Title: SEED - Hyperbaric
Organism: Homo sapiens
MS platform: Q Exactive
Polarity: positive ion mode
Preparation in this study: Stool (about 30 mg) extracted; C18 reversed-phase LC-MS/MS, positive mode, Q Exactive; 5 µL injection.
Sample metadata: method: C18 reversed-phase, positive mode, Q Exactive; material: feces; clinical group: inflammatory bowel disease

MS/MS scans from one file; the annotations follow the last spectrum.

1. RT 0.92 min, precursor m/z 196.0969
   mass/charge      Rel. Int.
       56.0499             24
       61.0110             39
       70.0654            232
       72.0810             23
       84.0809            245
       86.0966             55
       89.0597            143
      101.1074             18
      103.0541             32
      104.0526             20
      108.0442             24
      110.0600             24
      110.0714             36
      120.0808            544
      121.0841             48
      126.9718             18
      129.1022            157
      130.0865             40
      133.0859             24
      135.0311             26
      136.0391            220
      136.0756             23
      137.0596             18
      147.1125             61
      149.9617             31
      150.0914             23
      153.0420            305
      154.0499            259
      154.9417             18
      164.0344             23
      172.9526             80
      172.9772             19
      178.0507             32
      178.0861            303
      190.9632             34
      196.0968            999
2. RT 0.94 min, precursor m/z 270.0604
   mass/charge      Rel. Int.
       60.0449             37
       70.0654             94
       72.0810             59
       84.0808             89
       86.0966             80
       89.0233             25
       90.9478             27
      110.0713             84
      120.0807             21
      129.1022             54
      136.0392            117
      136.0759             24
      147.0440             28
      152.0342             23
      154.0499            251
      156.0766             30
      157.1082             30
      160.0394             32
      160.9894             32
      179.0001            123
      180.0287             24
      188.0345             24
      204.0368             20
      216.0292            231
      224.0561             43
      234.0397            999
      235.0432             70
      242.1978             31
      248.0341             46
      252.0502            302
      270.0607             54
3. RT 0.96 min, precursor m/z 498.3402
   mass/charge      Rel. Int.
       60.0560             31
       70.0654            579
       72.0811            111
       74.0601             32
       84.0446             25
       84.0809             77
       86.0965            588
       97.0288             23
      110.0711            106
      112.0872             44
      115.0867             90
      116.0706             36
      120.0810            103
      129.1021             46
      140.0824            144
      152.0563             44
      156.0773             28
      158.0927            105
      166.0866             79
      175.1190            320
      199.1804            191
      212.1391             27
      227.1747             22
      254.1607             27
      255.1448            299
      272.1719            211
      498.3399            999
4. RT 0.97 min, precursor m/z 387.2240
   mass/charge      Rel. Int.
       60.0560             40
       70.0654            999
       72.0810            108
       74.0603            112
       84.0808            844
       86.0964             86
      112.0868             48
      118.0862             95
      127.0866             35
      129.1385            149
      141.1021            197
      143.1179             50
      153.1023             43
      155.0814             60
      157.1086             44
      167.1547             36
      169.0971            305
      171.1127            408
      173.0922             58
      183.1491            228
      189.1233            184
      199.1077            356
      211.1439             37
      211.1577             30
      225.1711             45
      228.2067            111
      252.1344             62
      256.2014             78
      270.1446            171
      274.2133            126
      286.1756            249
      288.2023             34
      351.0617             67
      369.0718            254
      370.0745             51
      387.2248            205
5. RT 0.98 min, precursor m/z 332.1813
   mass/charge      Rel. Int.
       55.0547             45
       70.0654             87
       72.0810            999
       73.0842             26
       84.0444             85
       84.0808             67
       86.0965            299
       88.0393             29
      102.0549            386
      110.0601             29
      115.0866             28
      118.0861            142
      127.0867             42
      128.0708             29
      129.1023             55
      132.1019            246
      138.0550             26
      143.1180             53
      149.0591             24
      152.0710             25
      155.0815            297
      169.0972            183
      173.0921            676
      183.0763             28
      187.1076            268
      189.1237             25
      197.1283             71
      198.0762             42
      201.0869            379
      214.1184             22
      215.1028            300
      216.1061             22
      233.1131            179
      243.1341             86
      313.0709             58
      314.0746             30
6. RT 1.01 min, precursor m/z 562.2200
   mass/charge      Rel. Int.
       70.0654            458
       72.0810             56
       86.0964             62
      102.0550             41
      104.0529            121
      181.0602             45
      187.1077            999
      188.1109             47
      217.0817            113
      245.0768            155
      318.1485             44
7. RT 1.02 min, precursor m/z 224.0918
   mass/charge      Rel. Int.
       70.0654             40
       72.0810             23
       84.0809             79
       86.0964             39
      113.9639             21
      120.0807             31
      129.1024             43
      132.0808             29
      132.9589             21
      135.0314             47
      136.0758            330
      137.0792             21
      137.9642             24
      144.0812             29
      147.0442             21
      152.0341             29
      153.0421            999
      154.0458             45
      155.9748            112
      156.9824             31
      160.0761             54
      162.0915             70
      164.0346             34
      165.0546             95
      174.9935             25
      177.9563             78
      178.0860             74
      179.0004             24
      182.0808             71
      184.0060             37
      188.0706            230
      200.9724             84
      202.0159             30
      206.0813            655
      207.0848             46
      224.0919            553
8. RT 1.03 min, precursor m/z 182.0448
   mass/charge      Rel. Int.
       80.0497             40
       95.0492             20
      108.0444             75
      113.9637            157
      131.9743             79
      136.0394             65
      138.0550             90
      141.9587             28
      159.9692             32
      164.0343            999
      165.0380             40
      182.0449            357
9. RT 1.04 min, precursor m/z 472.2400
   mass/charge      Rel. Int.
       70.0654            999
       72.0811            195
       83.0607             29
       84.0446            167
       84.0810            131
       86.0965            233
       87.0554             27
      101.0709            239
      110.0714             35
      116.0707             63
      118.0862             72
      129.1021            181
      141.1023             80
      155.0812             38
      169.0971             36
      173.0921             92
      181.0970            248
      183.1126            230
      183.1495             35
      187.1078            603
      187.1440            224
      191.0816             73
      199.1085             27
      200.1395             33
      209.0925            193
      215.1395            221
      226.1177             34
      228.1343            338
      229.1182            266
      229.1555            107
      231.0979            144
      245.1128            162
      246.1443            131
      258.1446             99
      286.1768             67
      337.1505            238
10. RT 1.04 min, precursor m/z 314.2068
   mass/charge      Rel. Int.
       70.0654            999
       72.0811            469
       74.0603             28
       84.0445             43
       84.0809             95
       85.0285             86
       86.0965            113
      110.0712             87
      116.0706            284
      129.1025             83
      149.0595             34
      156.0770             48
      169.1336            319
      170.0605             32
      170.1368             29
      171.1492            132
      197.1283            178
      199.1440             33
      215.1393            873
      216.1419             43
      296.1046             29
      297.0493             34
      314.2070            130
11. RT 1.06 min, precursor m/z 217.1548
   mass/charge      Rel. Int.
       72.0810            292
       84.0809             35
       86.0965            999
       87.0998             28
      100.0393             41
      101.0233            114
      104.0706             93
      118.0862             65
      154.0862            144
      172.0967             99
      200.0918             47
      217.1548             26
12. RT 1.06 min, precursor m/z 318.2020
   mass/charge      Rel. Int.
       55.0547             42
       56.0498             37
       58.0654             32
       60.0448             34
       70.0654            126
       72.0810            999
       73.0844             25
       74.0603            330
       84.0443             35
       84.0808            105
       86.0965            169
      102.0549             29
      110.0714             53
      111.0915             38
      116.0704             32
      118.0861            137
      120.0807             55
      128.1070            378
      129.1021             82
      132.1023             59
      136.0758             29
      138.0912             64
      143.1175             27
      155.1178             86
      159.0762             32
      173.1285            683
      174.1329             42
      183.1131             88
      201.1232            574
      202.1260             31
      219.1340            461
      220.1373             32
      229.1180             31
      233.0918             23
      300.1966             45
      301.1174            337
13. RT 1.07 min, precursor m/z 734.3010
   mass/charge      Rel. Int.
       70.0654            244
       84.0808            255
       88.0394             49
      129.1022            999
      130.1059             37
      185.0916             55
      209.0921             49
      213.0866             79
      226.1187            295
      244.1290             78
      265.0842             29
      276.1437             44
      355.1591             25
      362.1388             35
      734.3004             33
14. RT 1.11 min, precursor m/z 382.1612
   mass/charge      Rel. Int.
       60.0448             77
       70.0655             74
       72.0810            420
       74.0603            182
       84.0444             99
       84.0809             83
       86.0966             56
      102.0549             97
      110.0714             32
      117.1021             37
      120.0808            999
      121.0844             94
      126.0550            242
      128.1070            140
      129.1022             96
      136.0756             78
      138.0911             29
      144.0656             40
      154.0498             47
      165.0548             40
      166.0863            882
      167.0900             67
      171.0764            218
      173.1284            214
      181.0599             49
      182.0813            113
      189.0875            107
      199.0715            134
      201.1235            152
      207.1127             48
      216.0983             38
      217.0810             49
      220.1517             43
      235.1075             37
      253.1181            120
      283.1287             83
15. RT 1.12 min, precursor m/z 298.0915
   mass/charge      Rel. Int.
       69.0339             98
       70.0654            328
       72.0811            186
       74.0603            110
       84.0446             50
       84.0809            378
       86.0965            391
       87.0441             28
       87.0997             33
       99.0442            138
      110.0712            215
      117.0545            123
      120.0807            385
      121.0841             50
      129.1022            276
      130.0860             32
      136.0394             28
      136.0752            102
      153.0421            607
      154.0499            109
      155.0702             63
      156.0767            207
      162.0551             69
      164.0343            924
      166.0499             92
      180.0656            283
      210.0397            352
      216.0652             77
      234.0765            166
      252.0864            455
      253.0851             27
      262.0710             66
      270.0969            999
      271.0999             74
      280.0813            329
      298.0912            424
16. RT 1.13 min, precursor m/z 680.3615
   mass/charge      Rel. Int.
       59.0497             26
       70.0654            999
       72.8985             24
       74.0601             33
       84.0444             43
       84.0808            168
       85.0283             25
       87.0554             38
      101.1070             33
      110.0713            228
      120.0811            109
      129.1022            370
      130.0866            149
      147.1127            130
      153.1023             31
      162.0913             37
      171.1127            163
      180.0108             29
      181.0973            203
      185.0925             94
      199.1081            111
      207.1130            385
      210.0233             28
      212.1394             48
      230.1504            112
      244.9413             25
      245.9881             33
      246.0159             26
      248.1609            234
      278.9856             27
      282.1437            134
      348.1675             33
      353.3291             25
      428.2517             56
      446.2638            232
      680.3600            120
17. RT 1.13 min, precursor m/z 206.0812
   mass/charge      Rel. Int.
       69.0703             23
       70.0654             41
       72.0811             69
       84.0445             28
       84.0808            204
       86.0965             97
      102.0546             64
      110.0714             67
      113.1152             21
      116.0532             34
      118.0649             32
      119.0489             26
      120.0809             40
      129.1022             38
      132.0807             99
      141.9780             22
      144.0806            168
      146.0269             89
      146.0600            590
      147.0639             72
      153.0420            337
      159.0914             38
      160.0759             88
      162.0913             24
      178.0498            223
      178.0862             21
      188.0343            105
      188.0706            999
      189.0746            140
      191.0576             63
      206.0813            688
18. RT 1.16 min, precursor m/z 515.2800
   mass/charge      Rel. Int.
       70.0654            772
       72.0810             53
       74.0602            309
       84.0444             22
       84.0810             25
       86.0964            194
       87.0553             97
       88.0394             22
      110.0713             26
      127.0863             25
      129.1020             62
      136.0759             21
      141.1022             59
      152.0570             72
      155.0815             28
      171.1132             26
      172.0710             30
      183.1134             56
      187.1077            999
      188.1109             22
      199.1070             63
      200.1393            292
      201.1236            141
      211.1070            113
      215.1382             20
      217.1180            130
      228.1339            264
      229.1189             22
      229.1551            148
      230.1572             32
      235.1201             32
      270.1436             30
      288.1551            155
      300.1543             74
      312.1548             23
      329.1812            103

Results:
1 (196.0969): Ion C10H14NO3+, likely [M+H]+ of C10H13NO3; structure open.
Possible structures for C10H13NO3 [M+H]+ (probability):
  4-hydroxy-3-(propylamino)benzoic acid, CCCNc1cc(C(=O)O)ccc1O 0.25
  CCCNc1ccc(C(=O)O)cc1O (in silico) 0.11
  none of these 0.64
Fragment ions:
  56.0499: C3H6N+
  70.0654: C4H8N+
  72.0810: C4H10N+
  84.0809: C5H10N+
  89.0597: C4H9O2+
  103.0541: C8H7+ loss of C2H7NO3
  108.0442: C6H6NO+ loss of C4H8O2
  110.0600: C6H8NO+ loss of C4H6O2
  120.0808: C8H10N+ loss of C2H4O3
  130.0865: C6H12NO2+ loss of C4H2O
  136.0391: C7H6NO2+ loss of C3H8O
  136.0756: C8H10NO+ loss of C2H4O2
  150.0914: C9H12NO+ loss of CH2O2
  153.0420: C7H7NO3+•
  154.0499: C7H8NO3+ loss of C3H6
  178.0861: C10H12NO2+ loss of H2O
  196.0968: precursor
2 (270.0604): Ion C11H12NO7+, likely [M+H]+ of C11H11NO7; structure open. Likely class: Benzene and substituted derivatives.
Fragment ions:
  70.0654: C4H8N+
  136.0392: C7H6NO2+
  154.0499: C7H8NO3+
  216.0292: C11H6NO4+ loss of 3 H2O
  224.0561: C10H10NO5+ loss of CH2O2
  234.0397: C11H8NO5+ loss of 2 H2O
  252.0502: C11H10NO6+ loss of H2O
  270.0607: precursor
3 (498.3402): Composition C23H44N7O5+; not identified further. Likely class: Polypeptides.
Fragment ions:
  70.0654: C4H8N+
  72.0811: C4H10N+
  74.0601: C3H8NO+
  84.0446: C4H6NO+
  84.0809: C5H10N+
  86.0965: C5H12N+
  110.0711: C5H8N3+
  112.0872: C5H10N3+
  115.0867: C5H11N2O+
  116.0706: C5H10NO2+
  120.0810: C8H10N+
  129.1021: C6H13N2O+
  140.0824: C6H10N3O+
  156.0773: C6H10N3O2+
  158.0927: C6H12N3O2+
  166.0866: C9H12NO2+
  175.1190: C6H15N4O2+
  199.1804: C11H23N2O+
  212.1391: C10H18N3O2+
  254.1607: C11H20N5O2+
  255.1448: C11H19N4O3+
  272.1719: C11H22N5O3+
  498.3399: precursor
4 (387.2240): Ion C17H31N4O6+, likely [M+H]+ of C17H30N4O6; structure open.
Possible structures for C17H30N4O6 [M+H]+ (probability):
  CC(NC(=O)C1CCCN1C(=O)C(N)C(C)O)C(=O)NC(C(=O)O)C(C)C (in silico) 0.20
  none of these 0.80
Fragment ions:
  70.0654: C4H8N+
  72.0810: C4H10N+
  74.0603: C3H8NO+
  84.0808: C5H10N+
  86.0964: C5H12N+
  112.0868: C5H10N3+
  118.0862: C5H12NO2+
  129.1385: C7H17N2+
  141.1021: C7H13N2O+
  143.1179: C7H15N2O+
  153.1023: C8H13N2O+
  155.0814: C7H11N2O2+
  157.1086: C6H13N4O+
  169.0971: C8H13N2O2+
  171.1127: C8H15N2O2+
  173.0922: C7H13N2O3+
  183.1491: C10H19N2O+
  189.1233: C8H17N2O3+
  199.1077: C9H15N2O3+
  225.1711: C11H21N4O+
  228.2067: C12H26N3O+
  252.1344: C12H18N3O3+
  256.2014: C13H26N3O2+
  270.1446: C12H20N3O4+
  274.2133: C13H28N3O3+
  286.1756: C13H24N3O4+
  387.2248: precursor
5 (332.1813): Ion C14H26N3O6+, likely [M+H]+ of C14H25N3O6; structure open.
Fragment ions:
  55.0547: C4H7+
  70.0654: C4H8N+
  72.0810: C4H10N+
  84.0444: C4H6NO+
  84.0808: C5H10N+
  86.0965: C5H12N+
  102.0549: C4H8NO2+
  118.0861: C5H12NO2+
  127.0867: C6H11N2O+
  129.1023: C6H13N2O+
  132.1019: C6H14NO2+
  143.1180: C7H15N2O+
  155.0815: C7H11N2O2+
  169.0972: C8H13N2O2+
  173.0921: C7H13N2O3+
  187.1076: C8H15N2O3+
  197.1283: C10H17N2O2+
  198.0762: C9H12NO4+
  201.0869: C8H13N2O4+
  215.1028: C9H15N2O4+
  233.1131: C9H17N2O5+ loss of C5H9NO
  243.1341: C11H19N2O4+ loss of C3H7NO2
6 (562.2200): Ion C22H36N5O10S+, likely [M+H]+ of C22H35N5O10S; structure open. Likely class: Polypeptides.
Possible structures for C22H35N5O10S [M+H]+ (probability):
  CSCCC(NC(=O)C(CCC(=O)O)NC(=O)C(N)CC(=O)O)C(=O)N1CCCC1C(=O)NC(C)C(=O)O (in silico) 0.16
  none of these 0.84
Fragment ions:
  70.0654: C4H8N+
  72.0810: C4H10N+
  86.0964: C5H12N+
  102.0550: C4H8NO2+
  104.0529: C4H10NS+
  181.0602: C8H9N2O3+
  187.1077: C8H15N2O3+
  217.0817: C8H13N2O5+
  245.0768: C9H13N2O6+
7 (224.0918): Ion C11H14NO4+, likely [M+H]+ of C11H13NO4; structure open.
Fragment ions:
  70.0654: C4H8N+
  84.0809: C5H10N+
  136.0758: C8H10NO+ loss of C3H4O3
  153.0421: C7H7NO3+•
  160.0761: C10H10NO+ loss of CH2O2 + H2O
  162.0915: C10H12NO+ loss of CH2O3
  165.0546: C9H9O3+ loss of C2H5NO
  178.0860: C10H12NO2+ loss of CH2O2
  182.0808: C9H12NO3+ loss of C2H2O
  188.0706: C11H10NO2+ loss of 2 H2O
  206.0813: C11H12NO3+ loss of H2O
  224.0919: precursor
8 (182.0448): Ion C8H8NO4+, likely [M+H]+ of C8H7NO4; structure open.
Possible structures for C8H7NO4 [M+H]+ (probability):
  DIBOA, O=C1C(O)Oc2ccccc2N1O 0.35
  4-aminophthalic acid, Nc1ccc(C(=O)O)c(C(=O)O)c1 0.09
  5-formamido-2-hydroxybenzoic acid, O=CNc1ccc(O)c(C(=O)O)c1 0.05
  O=C1Nc2ccc(O)cc2OC1O 0.04
  3-Aminophthalic acid, Nc1cccc(C(=O)O)c1C(=O)O 0.04
  none of these 0.43
Fragment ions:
  108.0444: C6H6NO+ loss of C2H2O3
  136.0394: C7H6NO2+ loss of CH2O2
  138.0550: C7H8NO2+ loss of CO2
  164.0343: C8H6NO3+ loss of H2O
  182.0449: precursor
9 (472.2400): Ion C20H34N5O8+, likely [M+H]+ of C20H33N5O8; structure open.
Possible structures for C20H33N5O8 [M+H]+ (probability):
  CC(C)C(NC(=O)C(CCC(N)=O)NC(=O)C1CCCN1C(=O)C(N)CCC(=O)O)C(=O)O (in silico) 0.17
  none of these 0.83
Fragment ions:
  70.0654: C4H8N+
  72.0811: C4H10N+
  84.0446: C4H6NO+
  84.0810: C5H10N+
  86.0965: C5H12N+
  101.0709: C4H9N2O+
  116.0707: C5H10NO2+
  118.0862: C5H12NO2+
  129.1021: C6H13N2O+
  141.1023: C7H13N2O+
  173.0921: C7H13N2O3+
  181.0970: C9H13N2O2+
  183.1126: C9H15N2O2+
  187.1078: C8H15N2O3+
  187.1440: C9H19N2O2+
  191.0816: C10H11N2O2+
  209.0925: C10H13N2O3+
  215.1395: C10H19N2O3+
  228.1343: C10H18N3O3+
  229.1182: C10H17N2O4+
  229.1555: C11H21N2O3+
  231.0979: C9H15N2O5+
  245.1128: C10H17N2O5+
  246.1443: C10H20N3O4+
  258.1446: C11H20N3O4+
  286.1768: C13H24N3O4+
  337.1505: C15H21N4O5+
10 (314.2068): Ion C15H28N3O4+, likely [M+H]+ of C15H27N3O4; structure open.
Possible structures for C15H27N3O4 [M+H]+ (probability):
  Val-Pro-Val, CC(C)C(N)C(=O)N1CCCC1C(=O)NC(C(=O)O)C(C)C 0.22
  Pro-Val-Val, CC(C)C(NC(=O)C(NC(=O)C1CCCN1)C(C)C)C(=O)O 0.08
  Val-Val-Pro, CC(C)C(N)C(=O)NC(C(=O)N1CCCC1C(=O)O)C(C)C 0.06
  none of these 0.64
Fragment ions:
  70.0654: C4H8N+
  72.0811: C4H10N+
  84.0445: C4H6NO+
  84.0809: C5H10N+
  85.0285: C4H5O2+
  86.0965: C5H12N+
  110.0712: C5H8N3+
  116.0706: C5H10NO2+
  129.1025: C6H13N2O+
  156.0770: C6H10N3O2+
  169.1336: C9H17N2O+
  171.1492: C9H19N2O+
  197.1283: C10H17N2O2+
  215.1393: C10H19N2O3+ loss of C5H9NO
  314.2070: precursor
11 (217.1548): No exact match. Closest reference: H-Leu-Ile-OH, CCC(C)C(NC(=O)C(N)CC(C)C)C(=O)O ([M+H]+ 245.1860), shifted by -28.0313 (-C2H4). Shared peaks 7, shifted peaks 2. Ion C10H21N2O3+, neutral C10H20N2O3. The link is tentative.
Fragment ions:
  72.0810: C4H10N+
  84.0809: C5H10N+
  86.0965: C5H12N+
  104.0706: C4H10NO2+
  118.0862: C5H12NO2+ loss of C5H9NO
  217.1548: precursor
12 (318.2020): Ion C14H28N3O5+, likely [M+H]+ of C14H27N3O5; structure open.
Possible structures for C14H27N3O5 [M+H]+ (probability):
  Val-Thr-Val, CC(C)C(N)C(=O)NC(C(=O)NC(C(=O)O)C(C)C)C(C)O 0.49
  none of these 0.51
Fragment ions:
  55.0547: C4H7+
  70.0654: C4H8N+
  72.0810: C4H10N+
  74.0603: C3H8NO+
  84.0808: C5H10N+
  86.0965: C5H12N+
  110.0714: C5H8N3+
  118.0861: C5H12NO2+
  120.0807: C8H10N+
  128.1070: C7H14NO+
  129.1021: C6H13N2O+
  132.1023: C6H14NO2+
  138.0912: C8H12NO+
  155.1178: C8H15N2O+
  173.1285: C8H17N2O2+
  183.1131: C9H15N2O2+
  201.1232: C9H17N2O3+
  219.1340: C9H19N2O4+ loss of C5H9NO
13 (734.3010): Composition C29H48N7O13S+; not identified further. Likely class: Polypeptides.
Fragment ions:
  70.0654: C4H8N+
  84.0808: C5H10N+
  88.0394: C3H6NO2+
  129.1022: C6H13N2O+
  185.0916: C8H13N2O3+
  209.0921: C10H13N2O3+
  213.0866: C9H13N2O4+
  226.1187: C10H16N3O3+
  244.1290: C10H18N3O4+
  276.1437: C12H22NO6+
  734.3004: precursor
14 (382.1612): Ion C17H24N3O7+, likely [M+H]+ of C17H23N3O7; structure open.
Possible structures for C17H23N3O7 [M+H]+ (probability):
  Glu-Ser-Phe, NC(CCC(=O)O)C(=O)NC(CO)C(=O)NC(Cc1ccccc1)C(=O)O 0.47
  none of these 0.53
Fragment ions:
  60.0448: C2H6NO+
  70.0655: C4H8N+
  72.0810: C4H10N+
  74.0603: C3H8NO+
  84.0444: C4H6NO+
  84.0809: C5H10N+
  86.0966: C5H12N+
  102.0549: C4H8NO2+
  120.0808: C8H10N+
  126.0550: C6H8NO2+
  128.1070: C7H14NO+
  129.1022: C6H13N2O+
  136.0756: C8H10NO+
  144.0656: C6H10NO3+
  154.0498: C7H8NO3+
  165.0548: C9H9O3+
  166.0863: C9H12NO2+
  171.0764: C7H11N2O3+
  173.1284: C8H17N2O2+
  181.0599: C8H9N2O3+
  182.0813: C9H12NO3+
  189.0875: C7H13N2O4+
  199.0715: C8H11N2O4+
  201.1235: C9H17N2O3+
  207.1127: C11H15N2O2+
  217.0810: C8H13N2O5+
  253.1181: C12H17N2O4+
  283.1287: C13H19N2O5+ loss of C4H5NO2
15 (298.0915): Composition C13H16NO7+; not identified further.
Fragment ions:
  69.0339: C4H5O+
  70.0654: C4H8N+
  72.0811: C4H10N+
  74.0603: C3H8NO+
  84.0446: C4H6NO+
  84.0809: C5H10N+
  86.0965: C5H12N+
  99.0442: C5H7O2+
  117.0545: C5H9O3+
  120.0807: C8H10N+
  136.0752: C8H10NO+
  153.0421: C7H7NO3+•
  154.0499: C7H8NO3+
  155.0702: C8H11O3+
  162.0551: C9H8NO2+
  164.0343: C8H6NO3+
  166.0499: C8H8NO3+
  180.0656: C9H10NO3+
  210.0397: C9H8NO5+ loss of C4H8O2
  216.0652: C12H10NO3+ loss of CH6O4
  234.0765: C12H12NO4+ loss of CH2O2 + H2O
  252.0864: C12H14NO5+ loss of CH2O2
  262.0710: C13H12NO5+ loss of 2 H2O
  270.0969: C12H16NO6+ loss of CO
  280.0813: C13H14NO6+ loss of H2O
  298.0912: precursor
16 (680.3615): Ion C31H50N7O10+, likely [M+H]+ of C31H49N7O10; structure open. Likely class: Polypeptides.
Possible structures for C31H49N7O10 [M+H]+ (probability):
  CC(O)C(NC(=O)C(NC(=O)C1CCCN1C(=O)C(Cc1ccccc1)NC(=O)C(N)CO)C(C)O)C(=O)NC(CCCCN)C(=O)O (in silico) 0.19
  none of these 0.81
Fragment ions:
  70.0654: C4H8N+
  84.0444: C4H6NO+
  84.0808: C5H10N+
  110.0713: C5H8N3+
  120.0811: C8H10N+
  129.1022: C6H13N2O+
  130.0866: C6H12NO2+
  147.1127: C6H15N2O2+
  171.1127: C8H15N2O2+
  181.0973: C9H13N2O2+
  185.0925: C8H13N2O3+
  199.1081: C9H15N2O3+
  207.1130: C11H15N2O2+
  212.1394: C10H18N3O2+
  230.1504: C10H20N3O3+
  446.2638: C24H36N3O5+
  680.3600: precursor
17 (206.0812): Ion C11H12NO3+, likely [M+H]+ of C11H11NO3; structure open.
Possible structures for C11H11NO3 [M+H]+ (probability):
  Indolelactic acid, O=C(O)C(O)Cc1c[nH]c2ccccc12 0.16
  3-(4-acetamidophenyl)prop-2-enoic acid, CC(=O)Nc1ccc(C=CC(=O)O)cc1 0.04
  none of these 0.80
Fragment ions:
  70.0654: C4H8N+
  102.0546: C4H8NO2+
  120.0809: C8H10N+ loss of C3H2O3
  132.0807: C9H10N+ loss of C2H2O3
  144.0806: C10H10N+ loss of CH2O3
  146.0600: C9H8NO+ loss of C2H4O2
  153.0420: C7H7NO3+•
  160.0759: C10H10NO+ loss of CH2O2
  178.0498: C9H8NO3+ loss of C2H4
  188.0706: C11H10NO2+ loss of H2O
  206.0813: precursor
18 (515.2800): Ion C22H39N6O8+, likely [M+H]+ of C22H38N6O8; structure open. Likely class: Polypeptides.
Fragment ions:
  70.0654: C4H8N+
  72.0810: C4H10N+
  74.0602: C3H8NO+
  86.0964: C5H12N+
  87.0553: C3H7N2O+
  129.1020: C6H13N2O+
  141.1022: C7H13N2O+
  152.0570: C5H6N5O+
  183.1134: C9H15N2O2+
  187.1077: C8H15N2O3+
  199.1070: C9H15N2O3+
  200.1393: C9H18N3O2+
  201.1236: C9H17N2O3+
  211.1070: C10H15N2O3+
  217.1180: C9H17N2O4+
  228.1339: C10H18N3O3+
  229.1551: C11H21N2O3+
  288.1551: C12H22N3O5+
  329.1812: C14H25N4O5+
